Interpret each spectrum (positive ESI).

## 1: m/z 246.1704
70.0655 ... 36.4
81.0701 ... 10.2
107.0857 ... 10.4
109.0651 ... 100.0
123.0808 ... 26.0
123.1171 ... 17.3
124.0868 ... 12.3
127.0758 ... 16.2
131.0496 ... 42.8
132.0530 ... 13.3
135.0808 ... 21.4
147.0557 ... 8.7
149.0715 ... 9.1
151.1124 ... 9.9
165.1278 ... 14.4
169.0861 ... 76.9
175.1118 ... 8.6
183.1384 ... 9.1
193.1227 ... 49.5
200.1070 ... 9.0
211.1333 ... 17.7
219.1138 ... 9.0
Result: The ion is C12H24NO4+. Estimated probability 1.00. Retention 3.1 min.
Peak formulas, by exact mass: 211.1333: C12H19O3+ (loss of H2O + NH3) | 193.1227: C12H17O2+ (loss of 2 H2O + NH3) | 183.1384: C11H19O2+ (loss of CH5NO2) | 175.1118: C12H15O+ (loss of H9NO3) | 169.0861: C9H13O3+ (loss of C3H11NO) | 165.1278: C11H17O+ (loss of CH7NO3) | 151.1124: C10H15O+ (loss of C2H9NO3) | 135.0808: C9H11O+ (loss of C3H13NO3) | 131.0496: C9H7O+ (loss of C3H17NO3) | 127.0758: C7H11O2+ (loss of C5H13NO2) | 123.1171: C9H15+ (loss of C3H9NO4) | 123.0808: C8H11O+ (loss of C4H13NO3) | 109.0651: C7H9O+ (loss of C5H15NO3) | 107.0857: C8H11+ (loss of C4H13NO4) | 81.0701: C6H9+ (loss of C6H15NO4)

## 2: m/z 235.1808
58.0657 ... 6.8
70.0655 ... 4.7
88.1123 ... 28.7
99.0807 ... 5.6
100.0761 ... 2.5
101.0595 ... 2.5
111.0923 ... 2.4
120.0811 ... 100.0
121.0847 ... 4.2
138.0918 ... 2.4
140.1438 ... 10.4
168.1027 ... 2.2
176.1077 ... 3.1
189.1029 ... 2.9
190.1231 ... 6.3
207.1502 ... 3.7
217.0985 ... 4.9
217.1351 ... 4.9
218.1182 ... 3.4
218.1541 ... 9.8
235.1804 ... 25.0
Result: Likely formula C14H22N2O ([M+H]+, ion C14H23N2O+). Estimated probability 0.88. Retention 3.1 min.
Peak formulas, by exact mass: 235.1804: C14H23N2O+ (precursor) | 218.1541: C14H20NO+ (loss of NH3) | 190.1231: C12H16NO+ (loss of C2H7N) | 140.1438: C9H18N+ (loss of C5H5NO) | 120.0811: C8H10N+ (loss of C6H13NO) | 99.0807: C6H11O+ (loss of C8H12N2) | 88.1123: C5H14N+ (loss of C9H9NO) | 70.0655: C4H8N+ (loss of C10H15NO) | 58.0657: C3H8N+ (loss of C11H15NO)

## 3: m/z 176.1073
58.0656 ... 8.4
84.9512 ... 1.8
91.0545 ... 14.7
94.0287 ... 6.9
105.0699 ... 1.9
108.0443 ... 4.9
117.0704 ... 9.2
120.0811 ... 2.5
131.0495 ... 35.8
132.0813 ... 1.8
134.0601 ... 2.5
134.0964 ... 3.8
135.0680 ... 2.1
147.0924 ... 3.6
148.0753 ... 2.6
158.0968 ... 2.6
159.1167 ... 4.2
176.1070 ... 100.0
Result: The ion is C11H14NO+. Estimated probability 0.99. Retention 3.1 min.
Peak formulas, by exact mass: 176.1070: C11H14NO+ (precursor) | 158.0968: C11H12N+ (loss of H2O) | 148.0753: C9H10NO+ (loss of C2H4) | 134.0964: C9H12N+ (loss of C2H2O) | 134.0601: C8H8NO+ (loss of C3H6) | 132.0813: C9H10N+ (loss of C2H4O) | 131.0495: C9H7O+ (loss of C2H7N) | 120.0811: C8H10N+ (loss of C3H4O) | 117.0704: C9H9+ (loss of C2H5NO) | 108.0443: C6H6NO+ (loss of C5H8) | 105.0699: C8H9+ (loss of C3H5NO) | 94.0287: C5H4NO+ (loss of C6H10) | 91.0545: C7H7+ (loss of C4H7NO) | 58.0656: C3H8N+ (loss of C8H6O)

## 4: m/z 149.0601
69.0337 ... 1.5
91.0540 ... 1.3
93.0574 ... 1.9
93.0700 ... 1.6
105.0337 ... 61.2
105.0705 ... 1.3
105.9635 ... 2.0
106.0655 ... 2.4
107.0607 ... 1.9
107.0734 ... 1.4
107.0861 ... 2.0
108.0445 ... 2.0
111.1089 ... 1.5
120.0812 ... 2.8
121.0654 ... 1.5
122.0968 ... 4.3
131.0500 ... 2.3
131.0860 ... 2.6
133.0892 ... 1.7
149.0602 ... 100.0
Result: The ion is C9H9O2+. Possibly formed in the source. Estimated probability 0.99. Retention 3.2 min.
Peak formulas, by exact mass: 149.0602: C9H9O2+ (precursor) | 105.0337: C7H5O+ (loss of C2H4O)

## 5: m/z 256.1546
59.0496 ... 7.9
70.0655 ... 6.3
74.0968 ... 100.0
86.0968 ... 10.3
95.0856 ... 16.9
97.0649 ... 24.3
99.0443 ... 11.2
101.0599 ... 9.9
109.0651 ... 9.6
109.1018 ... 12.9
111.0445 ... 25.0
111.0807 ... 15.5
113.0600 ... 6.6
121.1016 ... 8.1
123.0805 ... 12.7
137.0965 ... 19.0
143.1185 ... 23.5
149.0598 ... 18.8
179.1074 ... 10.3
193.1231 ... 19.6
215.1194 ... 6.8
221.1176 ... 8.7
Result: The ion is C13H22NO4+. This ion alone may not settle the call. Estimated probability 0.91. Retention 3.2 min.
Peak formulas, by exact mass: 221.1176: C13H17O3+ (loss of H2O + NH3) | 193.1231: C12H17O2+ (loss of CH5NO2) | 179.1074: C11H15O2+ (loss of C2H7NO2) | 137.0965: C9H13O+ (loss of C4H9NO3) | 123.0805: C8H11O+ (loss of C5H11NO3) | 121.1016: C9H13+ (loss of C4H9NO4) | 113.0600: C6H9O2+ (loss of C7H13NO2) | 111.0807: C7H11O+ (loss of C6H11NO3) | 111.0445: C6H7O2+ (loss of C7H15NO2) | 109.1018: C8H13+ (loss of C5H9NO4) | 109.0651: C7H9O+ (loss of C6H13NO3) | 101.0599: C5H9O2+ (loss of C8H13NO2) | 99.0443: C5H7O2+ (loss of C8H15NO2) | 97.0649: C6H9O+ (loss of C7H13NO3) | 95.0856: C7H11+ (loss of C6H11NO4) | 59.0496: C3H7O+ (loss of C10H15NO3)

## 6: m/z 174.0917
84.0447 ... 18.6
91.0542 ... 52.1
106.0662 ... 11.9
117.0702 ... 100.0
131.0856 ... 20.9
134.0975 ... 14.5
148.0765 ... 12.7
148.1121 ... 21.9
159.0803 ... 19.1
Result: The ion is C11H12NO+. Estimated probability 0.98. Retention 3.2 min.
Peak formulas, by exact mass: 148.0765: C9H10NO+ (loss of C2H2) | 131.0856: C10H11+ (loss of HNCO) | 117.0702: C9H9+ (loss of C2H3NO) | 106.0662: C7H8N+ (loss of C4H4O) | 91.0542: C7H7+ (loss of C4H5NO) | 84.0447: C4H6NO+ (loss of C7H6)

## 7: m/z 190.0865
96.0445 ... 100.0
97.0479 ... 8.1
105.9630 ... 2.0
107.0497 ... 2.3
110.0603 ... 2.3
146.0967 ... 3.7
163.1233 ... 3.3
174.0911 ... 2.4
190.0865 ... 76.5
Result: The ion is C11H12NO2+. Estimated probability 0.97. Retention 3.3 min.
Peak formulas, by exact mass: 190.0865: C11H12NO2+ (precursor) | 96.0445: C5H6NO+ (loss of C6H6O)

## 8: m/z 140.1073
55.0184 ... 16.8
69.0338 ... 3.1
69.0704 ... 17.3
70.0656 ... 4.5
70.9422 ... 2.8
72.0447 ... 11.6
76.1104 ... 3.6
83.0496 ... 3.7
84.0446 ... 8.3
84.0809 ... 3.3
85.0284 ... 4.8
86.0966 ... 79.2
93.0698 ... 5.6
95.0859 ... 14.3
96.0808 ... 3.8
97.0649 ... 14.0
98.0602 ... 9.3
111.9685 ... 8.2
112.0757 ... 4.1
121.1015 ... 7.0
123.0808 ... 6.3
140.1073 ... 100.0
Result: The ion is C8H14NO+. Estimated probability 0.99. Retention 3.3 min.
Peak formulas, by exact mass: 140.1073: C8H14NO+ (precursor) | 123.0808: C8H11O+ (loss of NH3) | 112.0757: C6H10NO+ (loss of C2H4) | 98.0602: C5H8NO+ (loss of C3H6) | 97.0649: C6H9O+ (loss of C2H5N) | 96.0808: C6H10N+ (loss of C2H4O) | 95.0859: C7H11+ (loss of CH3NO) | 93.0698: C7H9+ (loss of CH5NO) | 86.0966: C5H12N+ (loss of C3H2O) | 84.0809: C5H10N+ (loss of C3H4O) | 84.0446: C4H6NO+ (loss of C4H8) | 83.0496: C5H7O+ (loss of C3H7N) | 72.0447: C3H6NO+ (loss of C5H8) | 70.0656: C4H8N+ (loss of C4H6O) | 69.0704: C5H9+ (loss of C3H5NO) | 55.0184: C3H3O+ (loss of C5H11N)

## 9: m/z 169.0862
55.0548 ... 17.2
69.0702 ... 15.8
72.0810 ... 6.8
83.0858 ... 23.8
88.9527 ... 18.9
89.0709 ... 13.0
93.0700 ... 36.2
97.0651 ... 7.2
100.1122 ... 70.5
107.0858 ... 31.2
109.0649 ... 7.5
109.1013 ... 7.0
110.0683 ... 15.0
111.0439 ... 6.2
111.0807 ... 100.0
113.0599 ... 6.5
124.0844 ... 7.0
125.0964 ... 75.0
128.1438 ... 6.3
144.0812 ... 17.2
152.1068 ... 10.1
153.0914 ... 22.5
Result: The ion is C9H13O3+. Estimated probability 1.00. Retention 3.3 min.
Peak formulas, by exact mass: 125.0964: C8H13O+ (loss of CO2) | 113.0599: C6H9O2+ (loss of C3H4O) | 111.0807: C7H11O+ (loss of C2H2O2) | 111.0439: C6H7O2+ (loss of C3H6O) | 109.0649: C7H9O+ (loss of C2H4O2) | 107.0858: C8H11+ (loss of CH2O3) | 97.0651: C6H9O+ (loss of C3H4O2) | 93.0700: C7H9+ (loss of C2H4O3) | 83.0858: C6H11+ (loss of C3H2O3) | 69.0702: C5H9+ (loss of C4H4O3) | 55.0548: C4H7+ (loss of C5H6O3)

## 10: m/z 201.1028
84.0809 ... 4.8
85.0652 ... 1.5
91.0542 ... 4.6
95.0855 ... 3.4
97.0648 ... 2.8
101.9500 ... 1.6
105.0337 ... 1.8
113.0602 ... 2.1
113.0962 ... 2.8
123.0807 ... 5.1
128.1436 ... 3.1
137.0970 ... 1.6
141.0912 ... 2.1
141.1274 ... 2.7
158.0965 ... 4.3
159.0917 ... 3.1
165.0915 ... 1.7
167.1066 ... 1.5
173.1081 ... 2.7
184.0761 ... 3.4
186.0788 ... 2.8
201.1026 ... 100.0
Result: The ion is best explained as C12H13N2O+. Retention 3.3 min.
Peak formulas, by exact mass: 201.1026: C12H13N2O+ (precursor) | 186.0788: C11H10N2O+• | 184.0761: C12H10NO+ (loss of NH3) | 173.1081: C11H13N2+ (loss of CO) | 159.0917: C10H11N2+ (loss of C2H2O) | 158.0965: C11H12N+ (loss of HNCO) | 123.0807: C8H11O+ (loss of C4H2N2) | 105.0337: C7H5O+ (loss of C5H8N2) | 97.0648: C6H9O+ (loss of C6H4N2) | 91.0542: C7H7+ (loss of C5H6N2O) | 85.0652: C5H9O+ (loss of C7H4N2)

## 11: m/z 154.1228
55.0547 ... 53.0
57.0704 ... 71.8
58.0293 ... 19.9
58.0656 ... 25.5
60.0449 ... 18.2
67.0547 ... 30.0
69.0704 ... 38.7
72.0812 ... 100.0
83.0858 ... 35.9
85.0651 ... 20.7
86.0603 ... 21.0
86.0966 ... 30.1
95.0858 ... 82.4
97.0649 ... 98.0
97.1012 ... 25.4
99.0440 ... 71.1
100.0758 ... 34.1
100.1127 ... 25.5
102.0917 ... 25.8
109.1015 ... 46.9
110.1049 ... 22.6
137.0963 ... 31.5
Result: The ion is C9H16NO+. Estimated probability 0.99. Retention 3.3 min.
Peak formulas, by exact mass: 137.0963: C9H13O+ (loss of NH3) | 109.1015: C8H13+ (loss of CH3NO) | 102.0917: C5H12NO+ (loss of C4H4) | 100.1127: C6H14N+ (loss of C3H2O) | 100.0758: C5H10NO+ (loss of C4H6) | 97.1012: C7H13+ (loss of C2H3NO) | 97.0649: C6H9O+ (loss of C3H7N) | 95.0858: C7H11+ (loss of C2H5NO) | 86.0966: C5H12N+ (loss of C4H4O) | 86.0603: C4H8NO+ (loss of C5H8) | 85.0651: C5H9O+ (loss of C4H7N) | 83.0858: C6H11+ (loss of C3H5NO) | 72.0812: C4H10N+ (loss of C5H6O) | 69.0704: C5H9+ (loss of C4H7NO) | 67.0547: C5H7+ (loss of C4H9NO) | 60.0449: C2H6NO+ (loss of C7H10) | 58.0656: C3H8N+ (loss of C6H8O) | 58.0293: C2H4NO+ (loss of C7H12) | 57.0704: C4H9+ (loss of C5H7NO) | 55.0547: C4H7+ (loss of C5H9NO)

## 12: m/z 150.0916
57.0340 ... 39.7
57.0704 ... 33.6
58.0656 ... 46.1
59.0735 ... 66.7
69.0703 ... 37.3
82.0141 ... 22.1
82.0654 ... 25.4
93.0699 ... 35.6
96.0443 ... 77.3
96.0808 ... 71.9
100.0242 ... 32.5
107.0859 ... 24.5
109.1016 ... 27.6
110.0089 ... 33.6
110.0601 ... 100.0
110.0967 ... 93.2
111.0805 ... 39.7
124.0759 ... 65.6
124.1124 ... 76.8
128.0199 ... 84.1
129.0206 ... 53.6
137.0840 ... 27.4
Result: The ion is C9H12NO+. Estimated probability 0.93. Retention 3.3 min.
Peak formulas, by exact mass: 137.0840: C8H11NO+• | 124.0759: C7H10NO+ (loss of C2H2) | 111.0805: C7H11O+ (loss of C2HN) | 110.0601: C6H8NO+ (loss of C3H4) | 107.0859: C8H11+ (loss of HNCO) | 96.0808: C6H10N+ (loss of C3H2O) | 96.0443: C5H6NO+ (loss of C4H6) | 93.0699: C7H9+ (loss of C2H3NO) | 82.0654: C5H8N+ (loss of C4H4O) | 69.0703: C5H9+ (loss of C4H3NO) | 58.0656: C3H8N+ (loss of C6H4O) | 57.0704: C4H9+ (loss of C5H3NO) | 57.0340: C3H5O+ (loss of C6H7N)

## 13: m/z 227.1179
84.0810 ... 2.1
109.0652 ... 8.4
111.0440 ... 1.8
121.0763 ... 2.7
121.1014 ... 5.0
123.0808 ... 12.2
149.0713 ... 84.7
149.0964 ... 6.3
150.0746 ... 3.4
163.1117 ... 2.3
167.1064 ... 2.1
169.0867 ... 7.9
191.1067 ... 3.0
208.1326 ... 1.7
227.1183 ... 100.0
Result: The ion is C14H15N2O+. Estimated probability 0.92. Retention 3.3 min.
Peak formulas, by exact mass: 227.1183: C14H15N2O+ (precursor) | 149.0964: C10H13O+ (loss of C4H2N2) | 149.0713: C8H9N2O+ (loss of C6H6) | 123.0808: C8H11O+ (loss of C6H4N2) | 109.0652: C7H9O+ (loss of C7H6N2)

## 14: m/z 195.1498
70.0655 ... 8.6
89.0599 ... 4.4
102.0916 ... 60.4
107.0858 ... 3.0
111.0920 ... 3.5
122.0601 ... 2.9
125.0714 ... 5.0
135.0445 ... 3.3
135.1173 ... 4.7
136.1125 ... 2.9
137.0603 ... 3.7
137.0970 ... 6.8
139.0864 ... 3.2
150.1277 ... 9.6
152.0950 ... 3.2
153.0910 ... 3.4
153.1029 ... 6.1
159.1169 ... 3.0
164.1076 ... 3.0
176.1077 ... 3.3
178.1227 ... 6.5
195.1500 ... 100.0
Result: The ion is C11H19N2O+. Estimated probability 0.91. Retention 3.4 min.
Peak formulas, by exact mass: 195.1500: C11H19N2O+ (precursor) | 178.1227: C11H16NO+ (loss of NH3) | 164.1076: C10H14NO+ (loss of CH5N) | 153.1029: C8H13N2O+ (loss of C3H6) | 150.1277: C10H16N+ (loss of CH3NO) | 139.0864: C7H11N2O+ (loss of C4H8) | 137.0970: C9H13O+ (loss of C2H6N2) | 136.1125: C9H14N+ (loss of C2H5NO) | 135.1173: C10H15+ (loss of CH4N2O) | 125.0714: C6H9N2O+ (loss of C5H10) | 122.0601: C7H8NO+ (loss of C4H11N) | 111.0920: C6H11N2+ (loss of C5H8O) | 107.0858: C8H11+ (loss of C3H8N2O) | 102.0916: C5H12NO+ (loss of C6H7N) | 70.0655: C4H8N+ (loss of C7H11NO)

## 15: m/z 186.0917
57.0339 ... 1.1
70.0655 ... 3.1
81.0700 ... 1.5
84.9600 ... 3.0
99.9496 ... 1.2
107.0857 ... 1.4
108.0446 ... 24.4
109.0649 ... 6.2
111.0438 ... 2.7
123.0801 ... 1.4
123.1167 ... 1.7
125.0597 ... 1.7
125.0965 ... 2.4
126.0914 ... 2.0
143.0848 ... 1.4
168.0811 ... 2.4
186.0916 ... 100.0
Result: The ion is C12H12NO+. Estimated probability 1.00. Retention 3.4 min.
Peak formulas, by exact mass: 186.0916: C12H12NO+ (precursor) | 168.0811: C12H10N+ (loss of H2O) | 109.0649: C7H9O+ (loss of C5H3N) | 108.0446: C6H6NO+ (loss of C6H6) | 81.0700: C6H9+ (loss of C6H3NO) | 70.0655: C4H8N+ (loss of C8H4O) | 57.0339: C3H5O+ (loss of C9H7N)

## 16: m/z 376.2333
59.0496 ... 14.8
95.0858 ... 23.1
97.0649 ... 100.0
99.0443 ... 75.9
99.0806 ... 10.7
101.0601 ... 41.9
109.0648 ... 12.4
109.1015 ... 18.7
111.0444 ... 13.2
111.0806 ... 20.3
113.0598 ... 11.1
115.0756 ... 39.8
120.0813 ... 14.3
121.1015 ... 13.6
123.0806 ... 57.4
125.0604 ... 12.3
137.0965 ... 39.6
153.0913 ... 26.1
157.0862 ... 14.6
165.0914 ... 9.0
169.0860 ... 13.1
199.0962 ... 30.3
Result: Likely formula C18H30O7 ([M+NH4]+, ion C18H34NO7+). Estimated probability 0.92. Retention 3.4 min.
Peak formulas, by exact mass: 199.0962: C10H15O4+ (loss of C8H19NO3) | 169.0860: C9H13O3+ | 165.0914: C10H13O2+ | 157.0862: C8H13O3+ | 153.0913: C9H13O2+ | 137.0965: C9H13O+ | 125.0604: C7H9O2+ | 123.0806: C8H11O+ | 121.1015: C9H13+ | 115.0756: C6H11O2+ | 113.0598: C6H9O2+ | 111.0806: C7H11O+ | 111.0444: C6H7O2+ | 109.1015: C8H13+ | 109.0648: C7H9O+ | 101.0601: C5H9O2+ | 99.0806: C6H11O+ | 99.0443: C5H7O2+ | 97.0649: C6H9O+ | 95.0858: C7H11+ | 59.0496: C3H7O+

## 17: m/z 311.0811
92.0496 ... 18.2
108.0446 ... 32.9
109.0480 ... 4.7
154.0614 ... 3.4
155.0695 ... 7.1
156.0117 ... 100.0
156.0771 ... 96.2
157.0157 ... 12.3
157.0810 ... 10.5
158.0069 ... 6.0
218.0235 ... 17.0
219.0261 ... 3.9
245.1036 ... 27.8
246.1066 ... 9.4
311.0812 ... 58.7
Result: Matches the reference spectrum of Sulfadimethoxine. Formula C12H14N4O4S, ion [M+H]+, structure COc1cc(NS(=O)(=O)c2ccc(N)cc2)nc(OC)n1. Ambiguous: Sulfadoxine (COc1ncnc(NS(=O)(=O)c2ccc(N)cc2)c1OC) fits too. Retention 3.4 min.
Peak formulas, by exact mass: 311.0812: C12H15N4O4S+ (precursor) | 245.1036: C12H13N4O2+ (loss of H2O2S) | 218.0235: C6H8N3O4S+ (loss of C6H7N) | 156.0771: C6H10N3O2+ (loss of C6H5NO2S) | 156.0117: C6H6NO2S+ (loss of C6H9N3O2) | 154.0614: C6H8N3O2+ (loss of C6H7NO2S) | 108.0446: C6H6NO+ | 92.0496: C6H6N+

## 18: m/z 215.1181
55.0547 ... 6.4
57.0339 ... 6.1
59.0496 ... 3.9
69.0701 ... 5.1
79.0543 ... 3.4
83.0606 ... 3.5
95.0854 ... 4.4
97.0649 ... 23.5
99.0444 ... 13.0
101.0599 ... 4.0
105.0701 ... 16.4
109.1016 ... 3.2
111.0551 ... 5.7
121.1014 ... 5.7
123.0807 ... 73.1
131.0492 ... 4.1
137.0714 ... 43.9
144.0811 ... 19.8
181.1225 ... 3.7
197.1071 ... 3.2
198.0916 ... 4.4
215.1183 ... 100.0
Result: Likely formula C13H14N2O ([M+H]+, ion C13H15N2O+). Estimated probability 0.70. Retention 3.4 min.
Peak formulas, by exact mass: 215.1183: C13H15N2O+ (precursor) | 198.0916: C13H12NO+ (loss of NH3) | 197.1071: C13H13N2+ (loss of H2O) | 144.0811: C10H10N+ (loss of C3H5NO) | 137.0714: C7H9N2O+ (loss of C6H6) | 131.0492: C9H7O+ (loss of C4H8N2) | 123.0807: C8H11O+ (loss of C5H4N2) | 121.1014: C9H13+ (loss of C4H2N2O) | 111.0551: C5H7N2O+ (loss of C8H8) | 105.0701: C8H9+ (loss of C5H6N2O) | 97.0649: C6H9O+ (loss of C7H6N2) | 95.0854: C7H11+ (loss of C6H4N2O) | 83.0606: C4H7N2+ (loss of C9H8O) | 79.0543: C6H7+ (loss of C7H8N2O) | 69.0701: C5H9+ (loss of C8H6N2O) | 59.0496: C3H7O+ (loss of C10H8N2) | 57.0339: C3H5O+ (loss of C10H10N2) | 55.0547: C4H7+ (loss of C9H8N2O)

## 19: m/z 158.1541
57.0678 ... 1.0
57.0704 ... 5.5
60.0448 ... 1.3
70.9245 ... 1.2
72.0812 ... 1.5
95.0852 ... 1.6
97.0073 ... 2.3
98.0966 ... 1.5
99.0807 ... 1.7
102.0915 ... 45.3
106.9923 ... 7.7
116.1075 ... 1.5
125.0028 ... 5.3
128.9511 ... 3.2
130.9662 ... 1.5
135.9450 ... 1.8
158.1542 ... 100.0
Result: The ion is C9H20NO+. Estimated probability 1.00. Retention 3.5 min.
Peak formulas, by exact mass: 158.1542: C9H20NO+ (precursor) | 102.0915: C5H12NO+ (loss of C4H8) | 57.0704: C4H9+ (loss of C5H11NO)

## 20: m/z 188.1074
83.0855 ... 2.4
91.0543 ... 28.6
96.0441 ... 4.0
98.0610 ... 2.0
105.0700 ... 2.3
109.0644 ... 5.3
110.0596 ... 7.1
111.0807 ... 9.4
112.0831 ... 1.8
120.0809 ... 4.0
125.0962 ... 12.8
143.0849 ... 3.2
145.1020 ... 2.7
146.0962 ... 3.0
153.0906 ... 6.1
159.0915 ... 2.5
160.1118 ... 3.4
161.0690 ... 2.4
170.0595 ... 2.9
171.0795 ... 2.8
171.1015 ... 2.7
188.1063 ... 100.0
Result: The ion is C12H14NO+. Estimated probability 0.98. Retention 3.5 min.
Peak formulas, by exact mass: 188.1063: C12H14NO+ (precursor) | 160.1118: C11H14N+ (loss of CO) | 146.0962: C10H12N+ (loss of C2H2O) | 145.1020: C11H13+ (loss of HNCO) | 120.0809: C8H10N+ (loss of C4H4O) | 111.0807: C7H11O+ (loss of C5H3N) | 110.0596: C6H8NO+ (loss of C6H6) | 109.0644: C7H9O+ (loss of C5H5N) | 105.0700: C8H9+ (loss of C4H5NO) | 98.0610: C5H8NO+ (loss of C7H6) | 96.0441: C5H6NO+ (loss of C7H8) | 91.0543: C7H7+ (loss of C5H7NO) | 83.0855: C6H11+ (loss of C6H3NO)

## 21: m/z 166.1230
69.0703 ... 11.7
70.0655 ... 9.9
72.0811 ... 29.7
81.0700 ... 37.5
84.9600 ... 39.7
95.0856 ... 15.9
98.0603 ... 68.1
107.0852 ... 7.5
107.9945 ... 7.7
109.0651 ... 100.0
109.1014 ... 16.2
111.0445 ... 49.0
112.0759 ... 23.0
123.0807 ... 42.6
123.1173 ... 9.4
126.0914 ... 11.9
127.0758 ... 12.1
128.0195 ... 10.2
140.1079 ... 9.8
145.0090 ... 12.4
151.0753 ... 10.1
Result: The ion is C10H16NO+. Estimated probability 0.99. Retention 3.5 min.
Peak formulas, by exact mass: 140.1079: C8H14NO+ (loss of C2H2) | 126.0914: C7H12NO+ (loss of C3H4) | 123.1173: C9H15+ (loss of HNCO) | 123.0807: C8H11O+ (loss of C2H5N) | 112.0759: C6H10NO+ (loss of C4H6) | 109.1014: C8H13+ (loss of C2H3NO) | 109.0651: C7H9O+ (loss of C3H7N) | 107.0852: C8H11+ (loss of C2H5NO) | 98.0603: C5H8NO+ (loss of C5H8) | 95.0856: C7H11+ (loss of C3H5NO) | 81.0700: C6H9+ (loss of C4H7NO) | 72.0811: C4H10N+ (loss of C6H6O) | 70.0655: C4H8N+ (loss of C6H8O) | 69.0703: C5H9+ (loss of C5H7NO)

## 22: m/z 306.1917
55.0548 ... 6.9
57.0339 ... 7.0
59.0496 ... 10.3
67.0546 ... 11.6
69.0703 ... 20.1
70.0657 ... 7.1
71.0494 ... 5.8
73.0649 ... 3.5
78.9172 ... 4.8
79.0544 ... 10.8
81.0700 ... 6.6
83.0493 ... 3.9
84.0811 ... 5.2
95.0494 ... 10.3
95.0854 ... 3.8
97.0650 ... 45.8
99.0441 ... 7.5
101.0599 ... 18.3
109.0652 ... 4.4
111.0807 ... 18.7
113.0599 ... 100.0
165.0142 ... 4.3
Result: Likely formula C14H24O6 ([M+NH4]+, ion C14H28NO6+). Estimated probability 0.95. Retention 3.5 min.
Peak formulas, by exact mass: 113.0599: C6H9O2+ (loss of C8H19NO4) | 111.0807: C7H11O+ (loss of C7H17NO5) | 109.0652: C7H9O+ (loss of C7H19NO5) | 101.0599: C5H9O2+ | 99.0441: C5H7O2+ | 97.0650: C6H9O+ | 95.0494: C6H7O+ | 81.0700: C6H9+ | 79.0544: C6H7+ | 71.0494: C4H7O+ | 69.0703: C5H9+ | 67.0546: C5H7+ | 59.0496: C3H7O+ | 57.0339: C3H5O+ | 55.0548: C4H7+

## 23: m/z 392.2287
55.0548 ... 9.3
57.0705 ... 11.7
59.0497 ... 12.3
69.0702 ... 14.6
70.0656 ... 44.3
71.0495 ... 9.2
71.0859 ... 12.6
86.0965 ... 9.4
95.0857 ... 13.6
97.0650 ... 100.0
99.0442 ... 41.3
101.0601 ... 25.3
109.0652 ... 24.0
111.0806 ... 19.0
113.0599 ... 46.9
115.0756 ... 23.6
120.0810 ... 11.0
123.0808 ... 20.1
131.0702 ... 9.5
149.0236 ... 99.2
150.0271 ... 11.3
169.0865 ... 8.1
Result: The ion is C18H34NO8+. Estimated probability 0.99. Retention 3.6 min.
Peak formulas, by exact mass: 169.0865: C9H13O3+ | 149.0236: C8H5O3+ | 131.0702: C6H11O3+ | 123.0808: C8H11O+ | 115.0756: C6H11O2+ | 113.0599: C6H9O2+ | 111.0806: C7H11O+ | 109.0652: C7H9O+ | 101.0601: C5H9O2+ | 99.0442: C5H7O2+ | 97.0650: C6H9O+ | 95.0857: C7H11+ | 71.0859: C5H11+ | 71.0495: C4H7O+ | 69.0702: C5H9+ | 59.0497: C3H7O+ | 57.0705: C4H9+ | 55.0548: C4H7+

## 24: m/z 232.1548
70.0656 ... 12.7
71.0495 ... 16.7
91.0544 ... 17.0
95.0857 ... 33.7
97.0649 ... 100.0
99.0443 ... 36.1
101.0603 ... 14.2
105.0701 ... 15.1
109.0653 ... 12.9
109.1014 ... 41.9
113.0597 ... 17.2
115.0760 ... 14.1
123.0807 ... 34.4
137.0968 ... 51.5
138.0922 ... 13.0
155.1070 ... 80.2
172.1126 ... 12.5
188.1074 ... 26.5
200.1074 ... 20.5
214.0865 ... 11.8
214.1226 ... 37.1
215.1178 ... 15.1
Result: Likely formula C11H18O4 ([M+NH4]+, ion C11H22NO4+). Estimated probability 0.93. Retention 3.6 min.
Peak formulas, by exact mass: 155.1070: C9H15O2+ (loss of C2H7NO2) | 137.0968: C9H13O+ (loss of C2H9NO3) | 123.0807: C8H11O+ (loss of C3H11NO3) | 115.0760: C6H11O2+ (loss of C5H11NO2) | 113.0597: C6H9O2+ (loss of C5H13NO2) | 109.1014: C8H13+ (loss of C3H9NO4) | 109.0653: C7H9O+ (loss of C4H13NO3) | 105.0701: C8H9+ (loss of C3H13NO4) | 101.0603: C5H9O2+ (loss of C6H13NO2) | 99.0443: C5H7O2+ (loss of C6H15NO2) | 97.0649: C6H9O+ (loss of C5H13NO3) | 95.0857: C7H11+ (loss of C4H11NO4) | 91.0544: C7H7+ (loss of C4H15NO4) | 71.0495: C4H7O+ (loss of C7H15NO3)

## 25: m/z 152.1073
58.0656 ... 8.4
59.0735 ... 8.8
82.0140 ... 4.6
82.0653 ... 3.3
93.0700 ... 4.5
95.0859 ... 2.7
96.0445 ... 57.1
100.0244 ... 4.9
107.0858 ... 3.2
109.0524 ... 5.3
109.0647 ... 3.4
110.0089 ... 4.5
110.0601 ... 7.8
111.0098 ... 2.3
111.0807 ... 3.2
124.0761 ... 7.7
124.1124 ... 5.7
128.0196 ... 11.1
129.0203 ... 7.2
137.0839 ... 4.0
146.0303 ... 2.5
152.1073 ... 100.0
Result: The ion is C9H14NO+. Estimated probability 0.99. Retention 3.6 min.
Peak formulas, by exact mass: 152.1073: C9H14NO+ (precursor) | 124.1124: C8H14N+ (loss of CO) | 124.0761: C7H10NO+ (loss of C2H4) | 111.0807: C7H11O+ (loss of C2H3N) | 110.0601: C6H8NO+ (loss of C3H6) | 109.0647: C7H9O+ (loss of C2H5N) | 107.0858: C8H11+ (loss of CH3NO) | 96.0445: C5H6NO+ (loss of C4H8) | 95.0859: C7H11+ (loss of C2H3NO) | 93.0700: C7H9+ (loss of C2H5NO) | 82.0653: C5H8N+ (loss of C4H6O) | 58.0656: C3H8N+ (loss of C6H6O)

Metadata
Sample origin: Homo sapiens
MS platform: Q Exactive
Study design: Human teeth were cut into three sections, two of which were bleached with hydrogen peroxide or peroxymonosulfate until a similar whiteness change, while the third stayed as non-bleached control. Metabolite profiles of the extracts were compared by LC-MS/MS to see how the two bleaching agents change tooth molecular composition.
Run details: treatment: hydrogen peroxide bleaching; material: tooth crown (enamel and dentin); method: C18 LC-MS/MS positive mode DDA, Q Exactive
Study: phase 3 300 human teeth samples
